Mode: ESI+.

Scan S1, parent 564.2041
69.0694 11.0 = C5H9+
103.0383 3.1
149.0227 59.5 = C8H5O3+
193.0487 78.3 = C10H9O4+
199.0745 6.9 = C13H11O2+
211.0586 3.6
217.0849 28.8 = C13H13O3+
235.0946 6.2 = C13H15O4+
261.1107 6.0 = C15H17O4+
269.0646 27.3 = C12H13O7+
279.0900 3.6
279.1216 100.0 = C15H19O5+
295.0790 3.5
337.1267 66.0 = C17H21O7+
341.0639 5.4 = C18H13O7+
359.0748 50.1 = C18H15O8+
383.1111 31.2 = C21H19O7+ (C6H15NO5 lost)
385.0893 4.1 = C20H17O8+ (C7H17NO4 lost)
401.1215 37.6 = C21H21O8+ (C6H13NO4 lost)
427.1370 53.8 = C23H23O8+ (C4H11NO4 lost)
471.1594 4.9
529.1682 14.6 = C27H29O11+ (H2O + NH3 lost)
Identity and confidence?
C27H34NO12+; most likely C27H30O12 as [M+NH4]+. No structure assigned. tR 871 s.

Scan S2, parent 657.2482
149.0229 2.5 = C8H5O3+
193.0484 3.1 = C10H9O4+
277.0668 2.5 = C12H14NaO6+
305.0984 5.3 = C14H18NaO6+
375.1405 5.5 = C18H24NaO7+
385.0899 1.5
403.1718 5.5 = C20H28NaO7+
429.1150 2.3
541.1659 49.3 = C26H30NaO11+ (C6H12O2 lost)
542.1694 6.9
657.2491 100.0 = C32H42NaO13+ (precursor)
What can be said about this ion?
C32H42NaO13+; most likely C32H42O13 as [M+Na]+. No structure assigned. tR 891 s.

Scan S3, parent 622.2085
69.0702 4.5 = C5H9+
103.0391 3.6
149.0228 50.8 = C8H5O3+
193.0488 21.5 = C10H9O4+
207.0663 4.7
217.0850 28.7 = C13H13O3+
235.0956 10.5 = C13H15O4+
269.0645 45.0 = C12H13O7+
279.0879 4.6
337.1270 99.8 = C17H21O7+
359.0778 3.9
383.1112 87.1 = C21H19O7+
401.1214 100.0 = C21H21O8+
427.1374 28.5 = C23H23O8+ (C6H13NO6 lost)
529.1667 7.9 = C27H29O11+ (C2H7NO3 lost)
Annotation?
C29H36NO14+; most likely C29H32O14 as [M+NH4]+. No structure assigned. tR 884 s.

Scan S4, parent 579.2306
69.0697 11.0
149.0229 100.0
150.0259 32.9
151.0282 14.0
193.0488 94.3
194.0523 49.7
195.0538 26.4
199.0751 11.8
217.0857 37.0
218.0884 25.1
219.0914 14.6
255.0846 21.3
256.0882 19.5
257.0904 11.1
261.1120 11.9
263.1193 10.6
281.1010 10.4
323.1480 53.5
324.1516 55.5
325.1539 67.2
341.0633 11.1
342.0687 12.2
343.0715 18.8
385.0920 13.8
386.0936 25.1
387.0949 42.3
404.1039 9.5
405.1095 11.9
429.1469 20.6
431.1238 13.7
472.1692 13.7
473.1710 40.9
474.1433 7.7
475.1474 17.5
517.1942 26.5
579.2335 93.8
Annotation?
Unassigned. tR 868 s.

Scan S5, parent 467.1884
69.0695 7.3 = C5H9+
99.0072 13.9 = C4H3O3+
149.0229 50.7 = C8H5O3+
157.0491 36.5 = C7H9O4+
167.0334 3.9
185.0803 4.9 = C9H13O4+
189.0541 18.8 = C11H9O3+
207.0646 31.8 = C11H11O4+
217.0849 3.3
235.0954 12.5 = C13H15O4+
253.1061 29.9 = C13H17O5+
293.1375 100.0 = C16H21O5+ (C7H10O5 lost)
351.1062 6.8 = C17H19O8+ (C6H12O2 lost)
391.1375 52.2 = C20H23O8+ (C3H8O2 lost)
Annotation?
The ion is C23H31O10+. tR 864 s.

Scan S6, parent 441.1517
69.0695 7.5 = C5H9+
149.0229 100.0 = C8H5O3+
189.0541 23.9 = C11H9O3+
207.0645 16.1 = C11H11O4+
217.0853 21.4 = C13H13O3+
235.0957 6.0 = C13H15O4+
275.1268 5.4 = C16H19O4+ (C8H6O4 lost)
355.0805 4.6 = C19H15O7+ (C5H10O lost)
373.0907 12.1 = C19H17O8+ (C5H8 lost)
383.1113 19.4 = C21H19O7+ (C3H6O lost)
401.1219 24.0 = C21H21O8+ (C3H4 lost)
441.1526 25.1 = C24H25O8+ (precursor)
Which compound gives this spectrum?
The ion is C24H25O8+. tR 903 s.

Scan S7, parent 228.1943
67.0538 6.9 = C5H7+ (C8H19NO2 lost)
69.0695 8.3 = C5H9+ (C8H17NO2 lost)
81.0694 18.0 = C6H9+ (C7H17NO2 lost)
83.0851 28.6 = C6H11+ (C7H15NO2 lost)
85.0643 4.4 = C5H9O+ (C8H17NO lost)
93.0694 6.5 = C7H9+ (C6H17NO2 lost)
95.0850 65.1 = C7H11+ (C6H15NO2 lost)
97.0643 7.9 = C6H9O+ (C7H17NO lost)
97.1006 26.7 = C7H13+ (C6H13NO2 lost)
105.0694 4.0
107.0850 6.3 = C8H11+ (C5H15NO2 lost)
109.1007 55.6 = C8H13+ (C5H13NO2 lost)
111.0799 12.5 = C7H11O+ (C6H15NO lost)
111.1163 5.8 = C8H15+ (C5H11NO2 lost)
115.0748 3.9
119.0850 14.9 = C9H11+ (C4H15NO2 lost)
121.1007 5.4 = C9H13+ (C4H13NO2 lost)
123.0800 4.4 = C8H11O+ (C5H15NO lost)
123.1163 9.6 = C9H15+ (C4H11NO2 lost)
125.0957 3.6
129.0906 6.8 = C7H13O2+ (C6H13N lost)
133.1007 19.1 = C10H13+ (C3H13NO2 lost)
135.1164 7.9 = C10H15+ (C3H11NO2 lost)
137.0956 11.9
141.0905 4.0
147.1163 11.0 = C11H15+ (C2H11NO2 lost)
149.1320 9.1 = C11H17+ (C2H9NO2 lost)
151.1114 5.8 = C10H15O+ (C3H11NO lost)
151.1477 17.1 = C11H19+ (C2H7NO2 lost)
155.1061 3.9
165.1633 5.2 = C12H21+ (CH5NO2 lost)
175.1476 100.0 = C13H19+ (2 H2O + NH3 lost)
193.1581 49.3 = C13H21O+ (H2O + NH3 lost)
210.1846 28.2 = C13H24NO+ (H2O lost)
211.1686 16.8 = C13H23O2+ (NH3 lost)
228.1951 25.9 = C13H26NO2+ (precursor)
Which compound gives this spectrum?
The ion is C13H26NO2+. tR 878 s.

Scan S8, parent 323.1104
117.0541 4.5 = C5H9O3+
149.0229 33.1 = C8H5O3+ (C8H14O4 lost)
163.0385 100.0 = C9H7O3+ (C7H12O4 lost)
189.0540 72.7 = C11H9O3+ (C5H10O4 lost)
193.0489 8.8 = C10H9O4+ (C6H10O3 lost)
207.0645 44.3 = C11H11O4+ (C5H8O3 lost)
217.0850 4.3 = C13H13O3+ (C3H6O4 lost)
233.0803 3.7
283.0804 49.4 = C13H15O7+ (C3H4 lost)
323.1112 51.6 = C16H19O7+ (precursor)
Best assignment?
Best ion formula, uncertain: C16H19O7+. tR 918 s.

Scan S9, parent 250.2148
107.0850 3.3
121.1006 3.6
135.1163 21.2 = C10H15+ (C6H13NO lost)
138.0908 10.4 = C8H12NO+ (C8H16 lost)
149.1319 4.0 = C11H17+ (C5H11NO lost)
152.1428 5.4 = C10H18N+ (C6H10O lost)
191.1787 26.8 = C14H23+ (C2H5NO lost)
194.1532 3.3
208.2052 100.0 = C14H26N+ (C2H2O lost)
209.1891 8.0 = C14H25O+ (C2H3N lost)
250.2155 85.3 = C16H28NO+ (precursor)
Which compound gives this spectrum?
The ion is C16H28NO+. tR 885 s.

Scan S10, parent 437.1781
69.0695 33.2 = C5H9+
99.0072 13.8 = C4H3O3+
149.0229 100.0 = C8H5O3+
167.0334 12.7 = C8H7O4+
185.0803 73.9 = C9H13O4+
217.0853 7.1 = C13H13O3+
235.0958 61.6 = C13H15O4+
253.1063 69.4 = C13H17O5+ (C9H12O4 lost)
321.1685 17.2 = C18H25O5+ (C4H4O4 lost)
351.1063 19.7 = C17H19O8+ (C5H10O lost)
419.1687 4.4 = C22H27O8+ (H2O lost)
Best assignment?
The ion is C22H29O9+. tR 910 s.
Chance of each structure for C22H28O9 [M+H]+: CC(C)(CO)COC(=O)c1ccc(C(=O)OCC(C)(C)COC(=O)C=CC(=O)O)cc1 (in silico), p=0.13; other, p=0.87

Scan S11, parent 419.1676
69.0695 39.5 = C5H9+
99.0072 5.3 = C4H3O3+
149.0228 100.0 = C8H5O3+
167.0333 7.2 = C8H7O4+
185.0803 13.3 = C9H13O4+
217.0852 54.2 = C13H13O3+
235.0957 34.4 = C13H15O4+ (C9H12O4 lost)
351.1063 16.7 = C17H19O8+ (C5H8 lost)
419.1682 47.1 = C22H27O8+ (precursor)
Best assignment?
Best ion formula, uncertain: C22H27O8+. tR 910 s.

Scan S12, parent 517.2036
149.0230 61.2 = C8H5O3+
189.0542 11.0 = C11H9O3+
207.0646 94.8 = C11H11O4+
217.0853 4.2 = C13H13O3+
253.1064 23.2 = C13H17O5+
293.1377 100.0 = C16H21O5+
355.0803 8.0 = C19H15O7+ (C8H18O3 lost)
373.0903 3.2
441.1534 3.1
499.1945 3.1
Best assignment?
The ion is C27H33O10+. tR 918 s.

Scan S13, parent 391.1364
69.0695 16.7 = C5H9+
99.0072 3.7
149.0229 100.0 = C8H5O3+
167.0334 7.5 = C8H7O4+
189.0540 27.6 = C11H9O3+
235.0957 19.8 = C13H15O4+ (C7H8O4 lost)
351.1062 7.0 = C17H19O8+ (C3H4 lost)
391.1373 44.5 = C20H23O8+ (precursor)
What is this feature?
The ion is C20H23O8+. tR 866 s.

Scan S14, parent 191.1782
83.0850 7.4 = C6H11+ (C8H12 lost)
95.0850 2.4
107.0850 5.9 = C8H11+ (C6H12 lost)
109.1006 4.4 = C8H13+ (C6H10 lost)
121.1007 18.0 = C9H13+ (C5H10 lost)
135.1163 79.9 = C10H15+ (C4H8 lost)
149.1319 12.6 = C11H17+ (C3H6 lost)
159.1162 2.6
191.1786 100.0 = C14H23+ (precursor)
What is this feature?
The ion is C14H23+. tR 886 s.

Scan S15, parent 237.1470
119.0850 3.6
133.1005 4.3 = C10H13+ (C4H8O3 lost)
135.1164 3.8
159.1163 26.6 = C12H15+ (C2H6O3 lost)
161.1319 100.0 = C12H17+ (C2H4O3 lost)
163.1115 3.2
177.1268 8.3 = C12H17O+ (C2H4O2 lost)
181.1216 3.4
187.1110 7.2 = C13H15O+ (CH6O2 lost)
191.1423 15.3 = C13H19O+ (CH2O2 lost)
193.1580 3.8
205.1215 62.4 = C13H17O2+ (CH4O lost)
219.1371 47.0 = C14H19O2+ (H2O lost)
237.1459 21.6 = C14H21O3+ (precursor)
Best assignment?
The ion is C14H21O3+. tR 895 s.

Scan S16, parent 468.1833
69.0694 20.4 = C5H9+
99.0070 4.7 = C4H3O3+
104.1065 6.7
149.0228 75.3 = C8H5O3+
167.0331 7.2 = C8H7O4+
184.0727 15.0 = C9H12O4+•
185.0801 60.0 = C9H13O4+
189.0545 3.9
193.0488 35.0 = C10H9O4+
203.0688 5.0 = C12H11O3+
233.0794 3.3
235.0956 86.6 = C13H15O4+
249.0749 14.1 = C13H13O5+
267.0857 9.4 = C13H15O6+
335.1479 14.6 = C18H23O6+ (C4H7NO4 lost)
351.1062 100.0 = C17H19O8+ (C5H11NO2 lost)
393.1167 31.2 = C19H21O9+ (C3H9NO lost)
405.1525 6.3 = C21H25O8+ (CH5NO2 lost)
451.1555 3.2
Which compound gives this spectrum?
The ion is C22H30NO10+. tR 893 s.

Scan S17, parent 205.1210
119.0852 1.3 = C9H11+ (C4H6O2 lost)
131.0852 11.8 = C10H11+ (C3H6O2 lost)
132.0930 1.2
149.0957 2.8 = C10H13O+ (C3H4O lost)
159.1165 29.5 = C12H15+ (CH2O2 lost)
161.1320 3.4 = C12H17+ (CO2 lost)
177.1270 3.5 = C12H17O+ (CO lost)
187.1113 4.5 = C13H15O+ (H2O lost)
205.1216 100.0 = C13H17O2+ (precursor)
Identity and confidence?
The ion is C13H17O2+. tR 896 s.

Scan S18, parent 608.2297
69.0696 5.8 = C5H9+
149.0227 100.0 = C8H5O3+
193.0487 80.7 = C10H9O4+
199.0747 10.5 = C13H11O2+
217.0851 43.2 = C13H13O3+
235.0945 8.9
243.1012 3.8
255.0852 21.3 = C12H15O6+
261.1106 15.7 = C15H17O4+
269.0645 34.3 = C12H13O7+
279.1211 10.5 = C15H19O5+
295.0815 8.7
323.1476 98.8 = C17H23O6+
337.1267 93.6 = C17H21O7+
341.0640 20.0 = C18H13O7+
359.0749 5.8 = C18H15O8+
383.1104 43.6 = C21H19O7+
385.0903 68.2 = C20H17O8+
401.1212 55.7 = C21H21O8+
403.1006 19.9 = C20H19O9+
427.1363 35.3 = C23H23O8+ (C6H15NO5 lost)
429.1151 3.7
471.1628 61.1 = C25H27O9+ (C4H11NO4 lost)
529.1675 32.5 = C27H29O11+ (C2H9NO2 lost)
608.2358 4.0 = C29H38NO13+ (precursor)
Which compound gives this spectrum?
C29H38NO13+; most likely C29H34O13 as [M+NH4]+. No structure assigned. tR 875 s.

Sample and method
Source given for the study: environmental samples
Acquired on: LTQ Orbitrap Elite
Study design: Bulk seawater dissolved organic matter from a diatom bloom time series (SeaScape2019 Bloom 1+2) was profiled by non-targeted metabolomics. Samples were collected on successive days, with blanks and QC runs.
Material: bulk seawater dissolved organic matter
Extract: solid phase extraction, PPL 200 mg
Project: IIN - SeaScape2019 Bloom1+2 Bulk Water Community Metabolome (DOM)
